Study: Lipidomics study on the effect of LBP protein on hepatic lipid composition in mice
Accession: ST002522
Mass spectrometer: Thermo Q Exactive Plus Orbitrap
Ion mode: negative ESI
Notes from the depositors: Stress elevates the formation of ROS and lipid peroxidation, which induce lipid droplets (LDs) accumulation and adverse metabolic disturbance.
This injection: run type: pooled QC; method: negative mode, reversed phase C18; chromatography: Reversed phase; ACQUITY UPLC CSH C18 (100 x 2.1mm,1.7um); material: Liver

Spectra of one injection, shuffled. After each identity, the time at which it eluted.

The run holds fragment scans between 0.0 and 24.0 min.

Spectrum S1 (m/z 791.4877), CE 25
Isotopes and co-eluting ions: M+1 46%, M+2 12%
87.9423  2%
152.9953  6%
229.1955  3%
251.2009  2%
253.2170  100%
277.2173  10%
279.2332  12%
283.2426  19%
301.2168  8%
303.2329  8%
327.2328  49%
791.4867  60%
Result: PG 16:1_22:6, C44H73O10P, [M-H]-; phosphatidylglycerol (or its isomer BMP) by its class-specific fragments. tR 5.8 min.
Assigned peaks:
  152.9953 = C3H6O5P-
  253.2170 = C16H29O2-
  277.2173 = C18H29O2-
  279.2332 = C18H31O2-
  283.2426 = C21H31-
  301.2168 = C20H29O2-
  303.2329 = C20H31O2-
  327.2328 = C22H31O2-
  791.4867 = C44H72O10P- (precursor)

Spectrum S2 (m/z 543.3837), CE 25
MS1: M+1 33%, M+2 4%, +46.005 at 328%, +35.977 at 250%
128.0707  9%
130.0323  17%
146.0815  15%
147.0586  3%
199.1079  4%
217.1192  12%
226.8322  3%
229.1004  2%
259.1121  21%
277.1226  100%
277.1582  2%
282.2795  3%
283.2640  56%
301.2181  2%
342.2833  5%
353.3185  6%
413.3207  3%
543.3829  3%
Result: The ion is C29H55N2O5S-. tR 5.0 min.
Assigned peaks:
  128.0707 = C6H10NO2-
  130.0323 = C5H8NOS-
  146.0815 = C6H12NO3-
  217.1192 = C9H17N2O4-
  283.2640 = C18H35O2-
  342.2833 = C20H40NOS-
  543.3829 = C29H55N2O5S- (precursor)

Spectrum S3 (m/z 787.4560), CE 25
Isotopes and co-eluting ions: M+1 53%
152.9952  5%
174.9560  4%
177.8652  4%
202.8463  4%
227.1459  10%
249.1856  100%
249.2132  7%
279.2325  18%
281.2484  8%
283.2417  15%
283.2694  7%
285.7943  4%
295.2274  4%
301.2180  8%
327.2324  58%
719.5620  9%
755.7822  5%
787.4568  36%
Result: PG 16:3_22:6, C44H69O10P, [M-H]-; phosphatidylglycerol (or its isomer BMP) by its class-specific fragments. tR 4.3 min.
Assigned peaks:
  152.9952 = C3H6O5P-
  249.1856 = C16H25O2-
  279.2325 = C18H31O2-
  281.2484 = C18H33O2-
  295.2274 = C18H31O3-
  301.2180 = C20H29O2-
  327.2324 = C22H31O2-
  787.4568 = C44H68O10P- (precursor)

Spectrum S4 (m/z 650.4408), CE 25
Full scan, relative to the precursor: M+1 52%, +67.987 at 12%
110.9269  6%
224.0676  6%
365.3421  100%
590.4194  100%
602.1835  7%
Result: LPC 24:1, C32H64NO7P, [M+HCOO]-; lysophosphatidylcholine by its class-specific fragments. tR 5.5 min.
Assigned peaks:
  365.3421 = C24H45O2-
  590.4194 = C31H61NO7P- (C2H4O2 lost)

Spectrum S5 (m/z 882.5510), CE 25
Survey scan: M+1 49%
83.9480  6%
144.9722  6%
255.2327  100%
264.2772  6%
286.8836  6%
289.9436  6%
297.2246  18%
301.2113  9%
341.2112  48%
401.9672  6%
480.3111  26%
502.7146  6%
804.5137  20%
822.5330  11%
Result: [M+HCOO]- of PC 38:6;O2, C46H80NO10P. tR 5.5 min.
Assigned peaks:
  255.2327 = C16H31O2-
  341.2112 = C22H29O3-
  480.3111 = C30H42NO4-
  804.5137 = C42H77O12P-•

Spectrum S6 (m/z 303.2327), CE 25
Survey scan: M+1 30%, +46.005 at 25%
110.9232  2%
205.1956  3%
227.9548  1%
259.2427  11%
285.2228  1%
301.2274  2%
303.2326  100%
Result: The ion is C20H31O2-. Possibly formed in the source. tR 4.4 min.
Assigned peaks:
  205.1956 = C15H25- (C5H6O2 lost)
  259.2427 = C19H31- (CO2 lost)
  285.2228 = C20H29O- (H2O lost)

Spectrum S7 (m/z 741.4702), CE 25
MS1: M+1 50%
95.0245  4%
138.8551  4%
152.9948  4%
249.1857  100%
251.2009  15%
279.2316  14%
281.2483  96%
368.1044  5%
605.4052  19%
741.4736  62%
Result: Level 3: PG 16:3_18:1 | C40H71O10P | [M-H]-. tR 5.9 min.
Assigned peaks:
  249.1857 = C16H25O2-
  251.2009 = C16H27O2-
  281.2483 = C18H33O2-
  741.4736 = C40H70O10P- (precursor)

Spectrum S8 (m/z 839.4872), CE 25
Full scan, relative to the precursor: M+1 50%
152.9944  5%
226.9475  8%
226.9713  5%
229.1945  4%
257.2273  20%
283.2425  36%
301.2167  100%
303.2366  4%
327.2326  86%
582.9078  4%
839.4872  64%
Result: Level 3: PG 20:5_22:6 | C48H73O10P | [M-H]-. tR 5.1 min.
Assigned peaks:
  257.2273 = C19H29-
  283.2425 = C21H31-
  301.2167 = C20H29O2-
  327.2326 = C22H31O2-
  839.4872 = C48H72O10P- (precursor)

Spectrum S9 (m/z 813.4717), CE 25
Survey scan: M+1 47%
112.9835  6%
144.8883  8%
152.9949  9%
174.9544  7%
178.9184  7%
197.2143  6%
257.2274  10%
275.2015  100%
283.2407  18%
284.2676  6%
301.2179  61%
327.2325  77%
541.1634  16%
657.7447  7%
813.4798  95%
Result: Lipid: PG 40:10 (C46H71O10P, [M-H]-). tR 4.4 min.
Assigned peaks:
  152.9949 = C3H6O5P-
  257.2274 = C19H29-
  275.2015 = C18H27O2-
  301.2179 = C20H29O2-
  327.2325 = C22H31O2-
  813.4798 = C46H70O10P- (precursor)

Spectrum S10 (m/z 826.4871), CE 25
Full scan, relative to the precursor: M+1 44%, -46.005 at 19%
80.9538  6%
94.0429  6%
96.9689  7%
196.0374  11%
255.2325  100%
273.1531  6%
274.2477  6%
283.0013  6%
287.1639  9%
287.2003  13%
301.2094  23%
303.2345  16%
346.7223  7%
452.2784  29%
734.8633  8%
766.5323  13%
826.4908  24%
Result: The ion is C43H73NO12P-. tR 4.4 min.
Assigned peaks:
  96.9689 = H2O4P-
  196.0374 = C5H11NO5P-
  255.2325 = C16H31O2-
  283.0013 = C11H8O7P-
  452.2784 = C21H43NO7P-
  826.4908 = C43H73NO12P- (precursor)

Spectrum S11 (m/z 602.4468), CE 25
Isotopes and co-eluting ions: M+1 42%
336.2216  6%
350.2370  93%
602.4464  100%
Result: C33H64NO6S-; most likely C33H65NO6S as [M-H]-. No structure assigned. Class: Fatty Acyls. tR 5.8 min.
Assigned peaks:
  336.2216 = C16H34NO4S-
  350.2370 = C17H36NO4S-
  602.4464 = C33H64NO6S- (precursor)

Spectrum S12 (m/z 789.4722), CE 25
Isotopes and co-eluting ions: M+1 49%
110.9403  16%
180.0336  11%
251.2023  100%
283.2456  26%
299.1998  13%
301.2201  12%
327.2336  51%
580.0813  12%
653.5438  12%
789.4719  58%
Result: C44H70O10P-; most likely C44H71O10P as [M-H]-. No structure assigned. Class: Glycerophospholipids. tR 4.8 min.
Assigned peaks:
  251.2023 = C16H27O2-
  299.1998 = C13H32O5P-
  327.2336 = C22H31O2-
  789.4719 = C44H70O10P- (precursor)

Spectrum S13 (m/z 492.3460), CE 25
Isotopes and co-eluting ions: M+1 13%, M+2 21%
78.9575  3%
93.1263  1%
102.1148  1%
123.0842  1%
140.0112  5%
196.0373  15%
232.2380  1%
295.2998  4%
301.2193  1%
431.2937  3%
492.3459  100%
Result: The ion is C25H51NO6P-. Class: Glycerophospholipids. tR 4.8 min.
Assigned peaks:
  140.0112 = C2H7NO4P-
  196.0373 = C5H11NO5P-
  295.2998 = C20H39O- (C5H12NO5P lost)
  431.2937 = C23H44O5P- (C2H7NO lost)
  492.3459 = C25H51NO6P- (precursor)

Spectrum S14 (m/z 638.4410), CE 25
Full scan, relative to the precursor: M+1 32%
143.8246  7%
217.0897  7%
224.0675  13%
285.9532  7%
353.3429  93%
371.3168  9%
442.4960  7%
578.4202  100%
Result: Fragments are those of a lysophosphatidylcholine. Mass fits LPC 23:0, C31H64NO7P, as [M+HCOO]-. tR 6.3 min.
Assigned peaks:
  353.3429 = C23H45O2-
  371.3168 = C22H43O4-
  578.4202 = C30H61NO7P- (C2H4O2 lost)

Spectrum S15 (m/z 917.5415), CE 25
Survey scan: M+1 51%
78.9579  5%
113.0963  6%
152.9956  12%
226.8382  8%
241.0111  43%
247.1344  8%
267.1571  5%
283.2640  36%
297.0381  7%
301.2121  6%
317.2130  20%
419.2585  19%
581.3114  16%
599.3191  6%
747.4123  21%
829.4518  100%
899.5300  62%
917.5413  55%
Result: [M-H]- of PI 38:4;O2, C47H83O15P. tR 5.8 min.
Assigned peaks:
  113.0963 = C7H13O-
  152.9956 = C3H6O5P-
  241.0111 = C6H10O8P-
  247.1344 = C15H19O3-
  283.2640 = C18H35O2-
  297.0381 = C9H14O9P-
  317.2130 = C20H29O3-
  419.2585 = C28H35O3-
  599.3191 = C27H52O12P-
  829.4518 = C42H70O14P- (C5H12O lost)
  899.5300 = C47H80O14P- (H2O lost)
  917.5413 = C47H82O15P- (precursor)

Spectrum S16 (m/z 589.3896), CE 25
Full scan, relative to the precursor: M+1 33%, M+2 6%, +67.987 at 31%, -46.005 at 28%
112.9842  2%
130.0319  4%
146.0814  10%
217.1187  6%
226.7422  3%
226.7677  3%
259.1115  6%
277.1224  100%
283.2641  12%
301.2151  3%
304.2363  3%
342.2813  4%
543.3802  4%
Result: The ion is C30H57N2O7S-. Class: Fatty Acyls. tR 5.1 min.
Assigned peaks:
  146.0814 = C6H12NO3-
  217.1187 = C9H17N2O4-
  259.1115 = C11H19N2O3S-
  283.2641 = C18H35O2-

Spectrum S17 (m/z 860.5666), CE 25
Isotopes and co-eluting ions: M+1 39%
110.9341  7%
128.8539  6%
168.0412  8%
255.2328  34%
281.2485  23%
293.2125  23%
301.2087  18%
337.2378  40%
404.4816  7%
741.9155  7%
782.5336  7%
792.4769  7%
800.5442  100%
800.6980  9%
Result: C45H83NO12P-; most likely C44H82NO10P as [M+HCOO]-. No structure assigned. tR 5.7 min.
Assigned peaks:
  255.2328 = C16H31O2-
  281.2485 = C18H33O2-
  293.2125 = C18H29O3-
  337.2378 = C20H33O4-
  782.5336 = C43H77NO9P- (C2H6O3 lost)
  800.5442 = C43H79NO10P- (C2H4O2 lost)

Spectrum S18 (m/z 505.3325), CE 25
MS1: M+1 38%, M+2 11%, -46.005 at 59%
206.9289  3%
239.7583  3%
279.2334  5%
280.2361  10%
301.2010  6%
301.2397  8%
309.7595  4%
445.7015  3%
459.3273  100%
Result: The ion is C33H45O4-. tR 5.7 min.
Assigned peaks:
  279.2334 = C18H31O2-
  459.3273 = C32H43O2- (CH2O2 lost)

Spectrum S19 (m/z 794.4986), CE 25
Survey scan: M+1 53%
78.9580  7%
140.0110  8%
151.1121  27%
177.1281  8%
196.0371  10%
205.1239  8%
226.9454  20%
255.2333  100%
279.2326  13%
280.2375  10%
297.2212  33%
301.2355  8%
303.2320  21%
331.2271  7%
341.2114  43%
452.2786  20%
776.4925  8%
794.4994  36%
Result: [M-H]- of PE 38:6;O2, C43H74NO10P. tR 6.0 min.
Assigned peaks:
  140.0110 = C2H7NO4P-
  151.1121 = C10H15O-
  177.1281 = C12H17O-
  196.0371 = C5H11NO5P-
  205.1239 = C13H17O2-
  255.2333 = C16H31O2-
  279.2326 = C18H31O2-
  297.2212 = C21H29O-
  303.2320 = C20H31O2-
  331.2271 = C21H31O3-
  341.2114 = C22H29O3-
  452.2786 = C21H43NO7P-
  794.4994 = C43H73NO10P- (precursor)
